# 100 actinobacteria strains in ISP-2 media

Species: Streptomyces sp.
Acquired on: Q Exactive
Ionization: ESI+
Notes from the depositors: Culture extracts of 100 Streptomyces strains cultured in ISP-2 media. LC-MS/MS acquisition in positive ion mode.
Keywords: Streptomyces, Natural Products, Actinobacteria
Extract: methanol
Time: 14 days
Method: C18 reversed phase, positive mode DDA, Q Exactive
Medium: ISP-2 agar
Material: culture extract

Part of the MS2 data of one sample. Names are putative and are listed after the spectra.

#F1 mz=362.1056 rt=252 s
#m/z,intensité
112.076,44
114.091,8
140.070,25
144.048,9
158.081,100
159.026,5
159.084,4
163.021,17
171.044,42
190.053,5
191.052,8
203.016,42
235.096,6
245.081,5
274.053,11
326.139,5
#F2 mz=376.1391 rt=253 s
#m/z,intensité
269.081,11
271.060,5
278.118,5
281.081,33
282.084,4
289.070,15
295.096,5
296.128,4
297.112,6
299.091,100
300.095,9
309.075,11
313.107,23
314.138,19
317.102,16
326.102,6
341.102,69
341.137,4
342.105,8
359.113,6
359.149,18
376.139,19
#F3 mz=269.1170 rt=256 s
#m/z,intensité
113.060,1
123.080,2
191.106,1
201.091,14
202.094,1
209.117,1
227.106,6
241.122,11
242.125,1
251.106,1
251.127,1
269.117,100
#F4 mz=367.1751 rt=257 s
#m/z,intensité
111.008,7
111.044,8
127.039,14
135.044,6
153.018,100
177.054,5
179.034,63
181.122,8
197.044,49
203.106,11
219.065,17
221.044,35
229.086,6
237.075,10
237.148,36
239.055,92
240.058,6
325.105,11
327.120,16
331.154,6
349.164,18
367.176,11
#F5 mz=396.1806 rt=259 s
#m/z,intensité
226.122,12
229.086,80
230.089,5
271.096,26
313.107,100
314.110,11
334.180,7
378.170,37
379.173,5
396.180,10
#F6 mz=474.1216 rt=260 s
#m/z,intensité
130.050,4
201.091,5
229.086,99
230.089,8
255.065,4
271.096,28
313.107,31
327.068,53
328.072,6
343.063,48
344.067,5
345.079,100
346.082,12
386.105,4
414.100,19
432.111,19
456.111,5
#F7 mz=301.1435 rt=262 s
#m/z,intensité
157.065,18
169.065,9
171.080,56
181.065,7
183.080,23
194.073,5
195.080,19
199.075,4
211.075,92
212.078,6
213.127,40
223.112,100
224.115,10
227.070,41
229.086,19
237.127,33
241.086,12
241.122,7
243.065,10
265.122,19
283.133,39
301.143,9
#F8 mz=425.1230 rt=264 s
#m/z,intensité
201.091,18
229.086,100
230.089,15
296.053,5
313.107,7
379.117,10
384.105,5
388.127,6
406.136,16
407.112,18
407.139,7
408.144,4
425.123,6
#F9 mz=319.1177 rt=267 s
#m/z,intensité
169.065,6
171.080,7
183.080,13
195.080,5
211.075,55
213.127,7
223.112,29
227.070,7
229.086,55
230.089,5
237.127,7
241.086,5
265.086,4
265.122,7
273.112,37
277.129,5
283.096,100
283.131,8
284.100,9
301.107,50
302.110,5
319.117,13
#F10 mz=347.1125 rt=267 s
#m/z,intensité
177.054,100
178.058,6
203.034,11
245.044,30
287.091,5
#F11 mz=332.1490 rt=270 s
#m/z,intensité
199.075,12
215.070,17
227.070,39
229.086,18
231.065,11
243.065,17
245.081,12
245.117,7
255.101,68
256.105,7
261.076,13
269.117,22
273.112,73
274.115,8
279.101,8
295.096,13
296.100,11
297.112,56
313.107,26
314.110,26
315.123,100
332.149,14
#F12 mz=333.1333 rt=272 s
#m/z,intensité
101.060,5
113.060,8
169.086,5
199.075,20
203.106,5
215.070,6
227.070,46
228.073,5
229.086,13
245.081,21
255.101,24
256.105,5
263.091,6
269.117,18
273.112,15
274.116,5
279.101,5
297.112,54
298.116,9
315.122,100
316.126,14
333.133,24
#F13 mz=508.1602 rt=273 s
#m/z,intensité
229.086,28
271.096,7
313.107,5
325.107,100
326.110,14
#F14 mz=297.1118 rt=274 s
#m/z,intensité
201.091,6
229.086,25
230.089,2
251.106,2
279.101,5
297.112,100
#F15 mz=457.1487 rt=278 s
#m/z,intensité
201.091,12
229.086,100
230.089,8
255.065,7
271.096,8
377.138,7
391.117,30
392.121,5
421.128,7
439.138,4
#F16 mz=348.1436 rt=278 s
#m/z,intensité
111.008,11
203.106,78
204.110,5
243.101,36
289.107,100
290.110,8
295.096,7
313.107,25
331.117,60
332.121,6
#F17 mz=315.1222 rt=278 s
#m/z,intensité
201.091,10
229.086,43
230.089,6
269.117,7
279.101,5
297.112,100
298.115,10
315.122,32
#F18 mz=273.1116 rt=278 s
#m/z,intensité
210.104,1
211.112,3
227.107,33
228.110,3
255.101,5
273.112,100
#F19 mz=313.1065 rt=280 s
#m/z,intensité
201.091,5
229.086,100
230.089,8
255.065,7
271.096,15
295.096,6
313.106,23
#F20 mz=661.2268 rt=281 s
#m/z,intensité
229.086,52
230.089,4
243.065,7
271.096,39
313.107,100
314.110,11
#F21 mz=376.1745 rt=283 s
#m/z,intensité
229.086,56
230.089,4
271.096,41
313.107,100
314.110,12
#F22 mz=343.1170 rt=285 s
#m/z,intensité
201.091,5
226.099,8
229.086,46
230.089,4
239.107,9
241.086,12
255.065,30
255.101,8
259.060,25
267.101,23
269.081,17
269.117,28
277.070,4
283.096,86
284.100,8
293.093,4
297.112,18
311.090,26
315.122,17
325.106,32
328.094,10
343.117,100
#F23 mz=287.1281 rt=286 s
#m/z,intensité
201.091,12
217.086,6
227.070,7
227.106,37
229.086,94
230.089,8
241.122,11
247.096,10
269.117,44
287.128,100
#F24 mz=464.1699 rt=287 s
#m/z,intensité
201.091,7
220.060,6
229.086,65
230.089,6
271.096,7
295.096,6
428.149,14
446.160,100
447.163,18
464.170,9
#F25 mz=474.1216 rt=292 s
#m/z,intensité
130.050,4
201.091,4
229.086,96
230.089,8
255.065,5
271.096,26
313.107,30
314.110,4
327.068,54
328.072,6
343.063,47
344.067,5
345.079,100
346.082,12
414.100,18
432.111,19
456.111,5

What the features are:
F1 (362.1056): Level 4: C18H19NO5S | [M+H]+.
Peak assignments: 112.076: C6H10NO+; 114.091: C6H12NO+; 140.070: C7H10NO2+; 144.048: C6H10NOS+; 158.081: C7H12NO3+; 159.026: C10H7S+; 163.021: C9H7OS+; 171.044: C11H7O2+; 190.053: C7H12NO3S+; 191.052: C11H11OS+; 203.016: C11H7O2S+; 235.096: C13H15O4+; 245.081: C14H13O4+; 274.053: C14H12NO3S+ loss of C4H8O2
F2 (376.1391): Composition C19H22NO7+; not identified further.
Peak assignments: 269.081: C16H13O4+; 271.060: C15H11O5+; 278.118: C18H16NO2+ loss of CH6O5; 281.081: C17H13O4+ loss of C2H9NO3; 289.070: C15H13O6+ loss of C4H9NO; 295.096: C18H15O4+ loss of CH7NO3; 296.128: C18H18NO3+ loss of CH4O4; 297.112: C18H17O4+ loss of CH5NO3; 299.091: C17H15O5+ loss of C2H7NO2; 309.075: C18H13O5+ loss of CH9NO2; 313.107: C18H17O5+ loss of CH5NO2; 314.138: C18H20NO4+ loss of CH2O3; 317.102: C17H17O6+ loss of C2H5NO; 326.102: C18H16NO5+ loss of CH6O2; 341.102: C19H17O6+ loss of H2O + NH3; 359.113: C19H19O7+ loss of NH3; 376.139: C19H22NO7+ precursor
F3 (269.1170): Composition C17H17O3+; not identified further. Confidence 0.99.
Peak assignments: 113.060: C6H9O2+; 123.080: C8H11O+; 201.091: C13H13O2+ loss of C4H4O; 227.106: C15H15O2+ loss of C2H2O; 241.122: C16H17O2+ loss of CO; 251.106: C17H15O2+ loss of H2O; 269.117: C17H17O3+ precursor
F4 (367.1751): Ion formula probably C19H27O7+. Confidence 0.89.
Peak assignments: 111.008: C5H3O3+; 111.044: C6H7O2+; 127.039: C6H7O3+; 135.044: C8H7O2+; 153.018: C7H5O4+; 177.054: C10H9O3+; 179.034: C9H7O4+; 181.122: C11H17O2+; 197.044: C9H9O5+; 203.106: C13H15O2+; 219.065: C12H11O4+; 221.044: C11H9O5+; 237.075: C12H13O5+; 237.148: C14H21O3+; 239.055: C11H11O6+; 331.154: C19H23O5+ loss of 2 H2O; 349.164: C19H25O6+ loss of H2O; 367.176: C19H27O7+ precursor
F5 (396.1806): Ion formula probably C23H26NO5+. Confidence 0.84.
Peak assignments: 226.122: C15H16NO+; 229.086: C14H13O3+; 271.096: C16H15O4+; 313.107: C18H17O5+ loss of C5H9N; 334.180: C22H24NO2+ loss of CH2O3; 378.170: C23H24NO4+ loss of H2O; 396.180: C23H26NO5+ precursor
F6 (474.1216): C23H24NO8S+; most likely C23H23NO8S as [M+H]+. No structure assigned. Confidence 0.91.
Peak assignments: 130.050: C5H8NO3+; 201.091: C13H13O2+; 229.086: C14H13O3+; 255.065: C15H11O4+; 271.096: C16H15O4+; 313.107: C18H17O5+; 327.068: C18H15O4S+; 343.063: C18H15O5S+; 345.079: C18H17O5S+; 386.105: C20H20NO5S+ loss of C3H4O3; 414.100: C21H20NO6S+ loss of C2H4O2; 432.111: C21H22NO7S+ loss of C2H2O; 456.111: C23H22NO7S+ loss of H2O
F7 (301.1435): Composition C18H21O4+; not identified further.
Peak assignments: 157.065: C11H9O+; 169.065: C12H9O+; 171.080: C12H11O+; 181.065: C13H9O+; 183.080: C13H11O+; 195.080: C14H11O+; 199.075: C13H11O2+; 211.075: C14H11O2+ loss of C4H10O2; 213.127: C15H17O+ loss of C3H4O3; 223.112: C16H15O+ loss of C2H6O3; 227.070: C14H11O3+ loss of C4H10O; 229.086: C14H13O3+ loss of C4H8O; 237.127: C17H17O+ loss of CH2O2 + H2O; 241.086: C15H13O3+ loss of C3H8O; 241.122: C16H17O2+ loss of C2H4O2; 243.065: C14H11O4+ loss of C4H10; 265.122: C18H17O2+ loss of 2 H2O; 283.133: C18H19O3+ loss of H2O; 301.143: C18H21O4+ precursor
F8 (425.1230): Composition C23H21O8+; not identified further.
Structure candidates for C23H20O8 [M+H]+, most likely first: 0.11 CC1(C)Oc2cc3oc(=O)ccc3cc2CC1OC(=O)C=Cc1cc(O)c(O)c(O)c1; 0.89 none of these
Peak assignments: 201.091: C13H13O2+; 229.086: C14H13O3+; 313.107: C18H17O5+; 379.117: C22H19O6+ loss of CH2O2; 407.112: C23H19O7+ loss of H2O; 425.123: C23H21O8+ precursor
F9 (319.1177): C17H19O6+; most likely C17H18O6 as [M+H]+. No structure assigned. Confidence 0.83.
Structure candidates for C17H18O6 [M+H]+, most likely first: 0.04 CC1(C2CC(O)OC2O)CC2C(=O)OC(=O)C2c2ccccc21; 0.03 O=C1C2Oc3c(O)ccc4c3C23CCCC(C4)C3(O)CC1(O)O; 0.03 Agarotetrol, O=c1cc(CCc2ccccc2)oc2c1C(O)C(O)C(O)C2O; 0.90 none of these
Peak assignments: 169.065: C12H9O+; 171.080: C12H11O+; 183.080: C13H11O+; 195.080: C14H11O+; 211.075: C14H11O2+; 213.127: C15H17O+; 223.112: C16H15O+ loss of CH4O5; 227.070: C14H11O3+ loss of C3H8O3; 229.086: C14H13O3+ loss of C3H6O3; 241.086: C15H13O3+ loss of C2H6O3; 265.086: C17H13O3+ loss of 3 H2O; 273.112: C16H17O4+ loss of CH2O2; 283.096: C17H15O4+ loss of 2 H2O; 301.107: C17H17O5+ loss of H2O; 319.117: C17H19O6+ precursor
F10 (347.1125): Ion formula probably C18H19O7+. This ion alone may not settle the call. Confidence 0.85.
Peak assignments: 177.054: C10H9O3+; 203.034: C11H7O4+; 245.044: C13H9O5+; 287.091: C16H15O5+ loss of C2H4O2
F11 (332.1490): Composition C18H22NO5+; not identified further. Confidence 1.00.
Peak assignments: 199.075: C13H11O2+; 215.070: C13H11O3+; 227.070: C14H11O3+; 229.086: C14H13O3+; 231.065: C13H11O4+; 243.065: C14H11O4+ loss of C4H11NO; 245.081: C14H13O4+ loss of C4H9NO; 245.117: C15H17O3+ loss of C3H5NO2; 255.101: C16H15O3+ loss of C2H7NO2; 261.076: C14H13O5+ loss of C4H9N; 269.117: C17H17O3+ loss of CH5NO2; 273.112: C16H17O4+ loss of C2H5NO; 279.101: C18H15O3+ loss of 2 H2O + NH3; 297.112: C18H17O4+ loss of H2O + NH3; 315.123: C18H19O5+ loss of NH3; 332.149: C18H22NO5+ precursor
F12 (333.1333): Ion formula probably C18H21O6+. Confidence 0.88.
Peak assignments: 101.060: C5H9O2+; 113.060: C6H9O2+; 169.086: C9H13O3+; 199.075: C13H11O2+; 203.106: C13H15O2+; 215.070: C13H11O3+; 227.070: C14H11O3+; 229.086: C14H13O3+; 245.081: C14H13O4+ loss of C4H8O2; 255.101: C16H15O3+ loss of C2H6O3; 263.091: C14H15O5+ loss of C4H6O; 269.117: C17H17O3+ loss of CH2O2 + H2O; 273.112: C16H17O4+ loss of C2H4O2; 279.101: C18H15O3+ loss of 3 H2O; 297.112: C18H17O4+ loss of 2 H2O; 315.122: C18H19O5+ loss of H2O; 333.133: C18H21O6+ precursor
F13 (508.1602): Ion formula probably C27H26NO9+.
Peak assignments: 229.086: C14H13O3+; 271.096: C16H15O4+; 313.107: C18H17O5+; 325.107: C19H17O5+
F14 (297.1118): Composition C18H17O4+; not identified further.
Peak assignments: 201.091: C13H13O2+ loss of C5H4O2; 229.086: C14H13O3+ loss of C4H4O; 251.106: C17H15O2+ loss of CH2O2; 279.101: C18H15O3+ loss of H2O; 297.112: C18H17O4+ precursor
F15 (457.1487): Ion formula probably C24H25O9+.
Peak assignments: 201.091: C13H13O2+; 229.086: C14H13O3+; 255.065: C15H11O4+; 271.096: C16H15O4+; 377.138: C23H21O5+ loss of CH4O4; 391.117: C23H19O6+ loss of CH6O3; 421.128: C24H21O7+ loss of 2 H2O; 439.138: C24H23O8+ loss of H2O
F16 (348.1436): C18H22NO6+; most likely C18H18O6 as [M+NH4]+. No structure assigned.
Structure candidates for C18H18O6 [M+NH4]+, most likely first: 0.08 CCCC1(O)CC(=O)c2c(Cc3cc(O)cc(=O)o3)cccc2O1; 0.08 Phaeochromycin B, CCCc1cc(O)c2c(c1-c1cc(O)cc(=O)o1)CC(O)CC2=O; 0.84 none of these
Peak assignments: 111.008: C5H3O3+; 203.106: C13H15O2+; 243.101: C15H15O3+; 289.107: C16H17O5+ loss of C2H5NO; 295.096: C18H15O4+ loss of 2 H2O + NH3; 313.107: C18H17O5+ loss of H2O + NH3; 331.117: C18H19O6+ loss of NH3
F17 (315.1222): Composition C18H19O5+; not identified further.
Peak assignments: 201.091: C13H13O2+; 229.086: C14H13O3+ loss of C4H6O2; 269.117: C17H17O3+ loss of CH2O2; 279.101: C18H15O3+ loss of 2 H2O; 297.112: C18H17O4+ loss of H2O; 315.122: C18H19O5+ precursor
F18 (273.1116): Composition C16H17O4+; not identified further. Confidence 1.00.
Peak assignments: 211.112: C15H15O+ loss of CH2O3; 227.107: C15H15O2+ loss of CH2O2; 255.101: C16H15O3+ loss of H2O; 273.112: C16H17O4+ precursor
F19 (313.1065): Composition C18H17O5+; not identified further.
Peak assignments: 201.091: C13H13O2+; 229.086: C14H13O3+ loss of C4H4O2; 255.065: C15H11O4+ loss of C3H6O; 271.096: C16H15O4+ loss of C2H2O; 295.096: C18H15O4+ loss of H2O; 313.106: C18H17O5+ precursor
F20 (661.2268): Composition C36H37O12+; not identified further. Confidence 0.93.
Peak assignments: 229.086: C14H13O3+; 243.065: C14H11O4+; 271.096: C16H15O4+; 313.107: C18H17O5+
F21 (376.1745): C20H26NO6+; most likely C20H22O6 as [M+NH4]+. No structure assigned. Confidence 0.96.
Peak assignments: 229.086: C14H13O3+; 271.096: C16H15O4+; 313.107: C18H17O5+ loss of C2H9NO
F22 (343.1170): Composition C19H19O6+; not identified further.
Peak assignments: 201.091: C13H13O2+; 229.086: C14H13O3+; 239.107: C16H15O2+; 241.086: C15H13O3+; 255.065: C15H11O4+ loss of C4H8O2; 255.101: C16H15O3+ loss of C3H4O3; 259.060: C14H11O5+ loss of C5H8O; 267.101: C17H15O3+ loss of C2H4O3; 269.081: C16H13O4+ loss of C3H6O2; 269.117: C17H17O3+ loss of C2H2O3; 277.070: C14H13O6+ loss of C5H6; 283.096: C17H15O4+ loss of C2H4O2; 297.112: C18H17O4+ loss of CH2O2; 311.090: C18H15O5+ loss of CH4O; 315.122: C18H19O5+ loss of CO; 325.106: C19H17O5+ loss of H2O; 328.094: C18H16O6+•; 343.117: C19H19O6+ precursor
F23 (287.1281): Composition C17H19O4+; not identified further. Confidence 0.97.
Peak assignments: 201.091: C13H13O2+ loss of C4H6O2; 217.086: C13H13O3+ loss of C4H6O; 227.070: C14H11O3+ loss of C3H8O; 227.106: C15H15O2+ loss of C2H4O2; 229.086: C14H13O3+ loss of C3H6O; 241.122: C16H17O2+ loss of CH2O2; 247.096: C14H15O4+ loss of C3H4; 269.117: C17H17O3+ loss of H2O; 287.128: C17H19O4+ precursor
F24 (464.1699): C26H26NO7+; most likely C26H25NO7 as [M+H]+. No structure assigned.
Peak assignments: 201.091: C13H13O2+; 220.060: C11H10NO4+; 229.086: C14H13O3+; 271.096: C16H15O4+; 295.096: C18H15O4+; 428.149: C26H22NO5+ loss of 2 H2O; 446.160: C26H24NO6+ loss of H2O; 464.170: C26H26NO7+ precursor
F25 (474.1216): C23H24NO8S+; most likely C23H23NO8S as [M+H]+. No structure assigned.
Peak assignments: 130.050: C5H8NO3+; 201.091: C13H13O2+; 229.086: C14H13O3+; 255.065: C15H11O4+; 271.096: C16H15O4+; 313.107: C18H17O5+; 327.068: C18H15O4S+; 343.063: C18H15O5S+; 345.079: C18H17O5S+; 414.100: C21H20NO6S+ loss of C2H4O2; 432.111: C21H22NO7S+ loss of C2H2O; 456.111: C23H22NO7S+ loss of H2O
